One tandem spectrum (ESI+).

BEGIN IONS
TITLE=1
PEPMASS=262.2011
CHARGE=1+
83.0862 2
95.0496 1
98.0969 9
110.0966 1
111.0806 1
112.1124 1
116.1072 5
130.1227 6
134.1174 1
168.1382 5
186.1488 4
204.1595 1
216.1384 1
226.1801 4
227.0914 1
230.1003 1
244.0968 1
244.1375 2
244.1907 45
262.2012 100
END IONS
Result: Likely formula C13H27NO4 ([M+H]+, ion C13H28NO4+). (p = 0.97). Observed at 2.4 min.
Structure candidates for C13H27NO4 [M+H]+, most likely first: CC(O)CN(CCCCCCC(=O)O)CC(C)O (in silico), p=0.24; none of these, p=0.76

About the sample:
Source given for the study: environmental samples
Instrument: Q Exactive
Preparation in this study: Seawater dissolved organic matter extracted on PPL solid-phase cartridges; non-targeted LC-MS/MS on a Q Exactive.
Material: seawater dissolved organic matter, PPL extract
Extract: PPL solid-phase extraction
Setting: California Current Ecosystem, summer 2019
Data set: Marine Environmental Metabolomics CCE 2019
